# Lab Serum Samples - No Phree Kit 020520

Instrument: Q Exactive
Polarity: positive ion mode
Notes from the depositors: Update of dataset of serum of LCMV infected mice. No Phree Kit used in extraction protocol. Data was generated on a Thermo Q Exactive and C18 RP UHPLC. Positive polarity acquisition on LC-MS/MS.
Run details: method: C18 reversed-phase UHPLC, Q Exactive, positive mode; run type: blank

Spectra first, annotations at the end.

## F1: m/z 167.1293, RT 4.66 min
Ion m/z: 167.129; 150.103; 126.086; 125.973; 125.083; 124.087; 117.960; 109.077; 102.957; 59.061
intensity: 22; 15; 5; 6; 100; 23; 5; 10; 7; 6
assignment: precursor; C8H12N3+ loss of NH3; -; -; C5H9N4+ loss of C3H6; C6H10N3+ loss of C2H5N; -; C6H9N2+ loss of C2H6N2; -; C2H7N2+
## F2: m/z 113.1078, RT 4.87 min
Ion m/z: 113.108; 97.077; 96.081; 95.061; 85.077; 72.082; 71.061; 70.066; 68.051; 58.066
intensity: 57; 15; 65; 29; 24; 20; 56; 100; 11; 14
assignment: precursor; C5H9N2+ loss of CH4; C6H10N+ loss of NH3; -; C4H9N2+ loss of C2H4; C4H10N+ loss of C2H3N; C3H7N2+ loss of C3H6; C4H8N+ loss of C2H5N; C4H6N+ loss of C2H7N; C3H8N+ loss of C3H5N
## F3: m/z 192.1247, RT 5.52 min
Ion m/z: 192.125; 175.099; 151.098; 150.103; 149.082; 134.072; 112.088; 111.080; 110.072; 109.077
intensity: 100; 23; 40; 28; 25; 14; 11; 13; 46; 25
assignment: precursor; C9H11N4+ loss of NH3; C7H11N4+ loss of C2H3N; C8H12N3+ loss of CH2N2; C7H9N4+ loss of C2H5N; C7H8N3+ loss of C2H6N2; C5H10N3+ loss of C4H4N2; -; C5H8N3+ loss of C4H6N2; C6H9N2+ loss of C3H5N3
## F4: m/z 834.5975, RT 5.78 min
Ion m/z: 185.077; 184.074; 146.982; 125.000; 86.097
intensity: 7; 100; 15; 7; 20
assignment: -; C5H15NO4P+; -; C2H6O4P+; C5H12N+
## F5: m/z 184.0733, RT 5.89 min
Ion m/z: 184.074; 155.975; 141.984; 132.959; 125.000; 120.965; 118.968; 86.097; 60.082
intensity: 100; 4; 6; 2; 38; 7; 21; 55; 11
assignment: precursor; -; -; -; C2H6O4P+ loss of C3H9N; -; -; C5H12N+ loss of H3PO4; C3H10N+
## F6: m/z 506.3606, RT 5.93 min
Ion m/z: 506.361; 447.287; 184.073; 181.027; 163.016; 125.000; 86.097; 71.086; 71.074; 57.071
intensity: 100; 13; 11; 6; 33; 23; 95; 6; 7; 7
assignment: precursor; -; C5H15NO4P+; C5H10O5P+; C5H8O4P+; C2H6O4P+; C5H12N+; C5H11+; -; C4H9+
## F7: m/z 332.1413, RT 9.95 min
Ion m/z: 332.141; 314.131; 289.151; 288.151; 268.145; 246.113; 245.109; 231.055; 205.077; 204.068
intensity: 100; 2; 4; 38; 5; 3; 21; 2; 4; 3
assignment: precursor; C17H17FN3O2+ loss of H2O; -; C16H19FN3O+ loss of CO2; -; -; -; -; -; -
## F8: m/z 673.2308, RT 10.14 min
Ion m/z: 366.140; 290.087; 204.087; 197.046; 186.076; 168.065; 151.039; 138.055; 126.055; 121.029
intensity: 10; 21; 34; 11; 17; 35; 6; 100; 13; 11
assignment: C14H24NO10+; -; C8H14NO5+; C9H9O5+; C8H12NO4+; C8H10NO3+; -; C7H8NO2+; C6H8NO2+; C7H5O2+
## F9: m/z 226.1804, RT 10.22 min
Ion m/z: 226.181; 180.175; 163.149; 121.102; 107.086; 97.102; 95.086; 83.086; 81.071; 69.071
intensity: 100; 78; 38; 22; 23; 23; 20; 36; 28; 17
assignment: precursor; C12H22N+ loss of CH2O2; C12H19+ loss of CH5NO2; C9H13+; C8H11+; C7H13+; C7H11+; C6H11+; C6H9+; C5H9+
## F10: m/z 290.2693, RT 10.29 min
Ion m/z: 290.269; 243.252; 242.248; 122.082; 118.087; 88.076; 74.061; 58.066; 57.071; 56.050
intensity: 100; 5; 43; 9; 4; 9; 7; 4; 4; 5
assignment: precursor; -; C15H32NO+ loss of CH4O2; C4H12NO3+; C5H12NO2+; C4H10NO+; C3H8NO+; C3H8N+; C4H9+; C3H6N+
## F11: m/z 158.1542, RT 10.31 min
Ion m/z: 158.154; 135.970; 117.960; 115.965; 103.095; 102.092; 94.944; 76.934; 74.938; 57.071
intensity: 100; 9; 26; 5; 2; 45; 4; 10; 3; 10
assignment: precursor; -; -; -; -; C5H12NO+ loss of C4H8; -; -; -; C4H9+
## F12: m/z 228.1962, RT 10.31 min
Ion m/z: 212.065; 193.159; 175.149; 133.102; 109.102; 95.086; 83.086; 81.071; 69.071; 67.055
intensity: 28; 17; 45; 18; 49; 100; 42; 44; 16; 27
assignment: -; C13H21O+ loss of H2O + NH3; C13H19+ loss of 2 H2O + NH3; C10H13+ loss of C3H13NO2; C8H13+; C7H11+; C6H11+; C6H9+; C5H9+; C5H7+
## F13: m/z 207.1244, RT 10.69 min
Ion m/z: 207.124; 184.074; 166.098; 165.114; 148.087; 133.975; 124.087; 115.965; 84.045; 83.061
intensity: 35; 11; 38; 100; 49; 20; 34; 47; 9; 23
assignment: precursor; -; C8H12N3O+ loss of C2H3N; C8H13N4+ loss of C2H2O; C8H10N3+ loss of C2H5NO; -; C6H10N3+ loss of C4H5NO; -; C4H6NO+; C4H7N2+
## F14: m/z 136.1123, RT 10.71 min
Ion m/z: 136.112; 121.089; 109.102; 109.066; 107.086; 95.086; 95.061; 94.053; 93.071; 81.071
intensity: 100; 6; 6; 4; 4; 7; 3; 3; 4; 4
assignment: precursor; C8H11N+•; C8H13+ loss of HCN; -; C8H11+ loss of CH3N; C7H11+ loss of C2H3N; -; -; C7H9+ loss of C2H5N; C6H9+ loss of C3H5N
## F15: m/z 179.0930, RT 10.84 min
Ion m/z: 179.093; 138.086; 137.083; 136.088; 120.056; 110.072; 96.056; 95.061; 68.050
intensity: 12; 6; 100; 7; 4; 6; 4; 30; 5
assignment: precursor; -; C6H9N4+ loss of C2H2O; C7H10N3+ loss of HNCO; C6H6N3+ loss of C2H5NO; C5H8N3+ loss of C3H3NO; C4H6N3+ loss of C4H5NO; C5H7N2+ loss of C3H4N2O; C4H6N+
## F16: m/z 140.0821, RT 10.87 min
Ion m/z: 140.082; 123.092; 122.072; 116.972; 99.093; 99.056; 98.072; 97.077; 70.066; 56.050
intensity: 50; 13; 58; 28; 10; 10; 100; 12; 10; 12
assignment: precursor; -; C6H8N3+ loss of H2O; -; -; C4H7N2O+ loss of C2H3N; C4H8N3+ loss of C2H2O; C5H9N2+ loss of HNCO; C4H8N+ loss of C2H2N2O; C3H6N+ loss of C3H4N2O
## F17: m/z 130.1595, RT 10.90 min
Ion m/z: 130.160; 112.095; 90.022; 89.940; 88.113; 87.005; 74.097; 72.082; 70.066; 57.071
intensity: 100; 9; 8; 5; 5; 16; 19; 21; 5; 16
assignment: precursor; -; -; -; C5H14N+ loss of C3H6; -; C4H12N+ loss of C4H8; C4H10N+ loss of C4H10; -; C4H9+ loss of C4H11N
## F18: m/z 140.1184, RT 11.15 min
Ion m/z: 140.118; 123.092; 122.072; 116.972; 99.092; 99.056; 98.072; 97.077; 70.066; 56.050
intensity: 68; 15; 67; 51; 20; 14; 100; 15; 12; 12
assignment: precursor; C7H11N2+ loss of NH3; -; -; C5H11N2+ loss of C2H3N; -; C4H8N3+ loss of C3H6; C5H9N2+ loss of C2H5N; C4H8N+ loss of C3H6N2; C3H6N+ loss of C4H8N2
## F19: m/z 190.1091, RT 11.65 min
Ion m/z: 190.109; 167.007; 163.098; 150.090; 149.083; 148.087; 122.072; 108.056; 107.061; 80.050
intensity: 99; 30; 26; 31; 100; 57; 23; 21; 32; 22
assignment: precursor; -; C8H11N4+ loss of HCN; C7H10N4+•; C7H9N4+ loss of C2H3N; C8H10N3+ loss of CH2N2; C6H8N3+ loss of C3H4N2; C5H6N3+ loss of C4H6N2; C6H7N2+ loss of C3H5N3; C5H6N+
## F20: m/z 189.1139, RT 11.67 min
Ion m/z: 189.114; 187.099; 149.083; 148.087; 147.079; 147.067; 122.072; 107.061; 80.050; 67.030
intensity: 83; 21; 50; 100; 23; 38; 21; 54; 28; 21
assignment: precursor; -; C7H9N4+ loss of C3H4; C8H10N3+ loss of C2H3N; C8H9N3+•; C7H7N4+ loss of C3H6; C6H8N3+ loss of C4H5N; C6H7N2+ loss of C4H6N2; C5H6N+; C3H3N2+
## F21: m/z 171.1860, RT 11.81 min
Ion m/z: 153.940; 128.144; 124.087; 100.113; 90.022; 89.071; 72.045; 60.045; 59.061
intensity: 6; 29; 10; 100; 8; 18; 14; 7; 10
assignment: -; C8H18N+ loss of C2H5N; -; C6H14N+ loss of C4H9N; -; -; -; -; C2H7N2+
## F22: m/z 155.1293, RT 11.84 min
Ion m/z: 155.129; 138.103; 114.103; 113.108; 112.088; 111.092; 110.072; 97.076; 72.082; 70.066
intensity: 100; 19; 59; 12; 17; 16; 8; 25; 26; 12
assignment: precursor; C7H12N3+ loss of NH3; C5H12N3+ loss of C2H3N; C6H13N2+ loss of CH2N2; C5H10N3+ loss of C2H5N; C6H11N2+ loss of CH4N2; C5H8N3+ loss of C2H7N; C5H9N2+ loss of C2H6N2; C4H10N+ loss of C3H5N3; C4H8N+ loss of C3H7N3
## F23: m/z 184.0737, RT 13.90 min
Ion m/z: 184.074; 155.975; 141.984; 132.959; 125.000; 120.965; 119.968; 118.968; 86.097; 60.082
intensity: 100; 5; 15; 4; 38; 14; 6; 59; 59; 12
assignment: precursor; -; -; -; C2H6O4P+ loss of C3H9N; -; -; -; C5H12N+ loss of H3PO4; C3H10N+

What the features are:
F1 (167.1293): C8H15N4+; most likely C8H14N4 as [M+H]+. No structure assigned. Confidence 0.86.
F2 (113.1078): C6H13N2+; most likely C6H12N2 as [M+H]+. No structure assigned. Confidence 0.93.
F3 (192.1247): Ion formula C9H14N5+; adduct and structure open.
F4 (834.5975): [M+H]+ of PC 40:6, C48H84NO8P.
F5 (184.0733): Ion formula C5H15NO4P+; adduct and structure open.
F6 (506.3606): Ion formula C26H53NO6P+; adduct and structure open. Class: Glycerophospholipids.
F7 (332.1413): C17H19FN3O3+; most likely C17H18FN3O3 as [M+H]+. No structure assigned. Confidence 0.98.
F8 (673.2308): Ion formula C25H41N2O19+; adduct and structure open. Confidence 1.00.
Candidates for C25H42N2O20 [M+H-H2O]+, with the chance of each: beta-Neup5Gc-(2->6)-Galp-(1->4)-GlcpNAc, CC(=O)NC1C(O)OC(CO)C(OC2OC(COC3(C(=O)O)CC(O)C(NC(=O)CO)C(C(O)C(O)CO)O3)C(O)C(O)C2O)C1O: 0.09; alpha-Neup5Gc-(2->3)-Galp-(1->4)-GlcNAcp, CC(=O)NC1C(O)OC(CO)C(OC2OC(CO)C(O)C(OC3(C(=O)O)CC(O)C(NC(=O)CO)C(C(O)C(O)CO)O3)C2O)C1O: 0.04; something else: 0.87
F9 (226.1804): Ion formula C13H24NO2+; adduct and structure open.
Candidates, with the chance of each: 13-amino-13-oxotridecanoic acid, NC(=O)CCCCCCCCCCCC(=O)O as [M+H-H2O]+ (in silico): 0.09; azacyclotetradecane-2,14-dione, O=C1CCCCCCCCCCCC(=O)N1 as [M+H]+: 0.03; 12-(methylamino)-12-oxododecanoic acid, CNC(=O)CCCCCCCCCCC(=O)O as [M+H-H2O]+: 0.03; something else: 0.85
F10 (290.2693): Ion formula C16H36NO3+; adduct and structure open. Confidence 0.99.
F11 (158.1542): C9H20NO+; most likely C9H19NO as [M+H]+. No structure assigned. Confidence 0.91.
F12 (228.1962): Ion formula C13H26NO2+; adduct and structure open.
F13 (207.1244): Ion formula C10H15N4O+; adduct and structure open.
F14 (136.1123): Ion formula C9H14N+; adduct and structure open.
F15 (179.0930): Ion formula C8H11N4O+; adduct and structure open.
F16 (140.0821): C6H10N3O+; most likely C6H9N3O as [M+H]+. No structure assigned.
F17 (130.1595): Ion formula C8H20N+; adduct and structure open.
F18 (140.1184): Ion formula C7H14N3+; adduct and structure open.
F19 (190.1091): Ion formula C9H12N5+; adduct and structure open. Confidence 0.97.
F20 (189.1139): Ion formula C10H13N4+; adduct and structure open. This ion alone may not settle the call. Confidence 0.90.
F21 (171.1860): Ion formula C10H23N2+; adduct and structure open.
Candidates for C10H22N2 [M+H]+, with the chance of each: N'-cyclobutylhexane-1,6-diamine, NCCCCCCNC1CCC1: 0.11; something else: 0.89
F22 (155.1293): Ion formula C7H15N4+; adduct and structure open. Confidence 1.00.
F23 (184.0737): Ion formula C5H15NO4P+; adduct and structure open. Confidence 1.00.
Candidates for C5H14NO4P [M]+, with the chance of each: Phosphocholine, C[N+](C)(C)CCOP(=O)([O-])O: 0.48; something else: 0.52
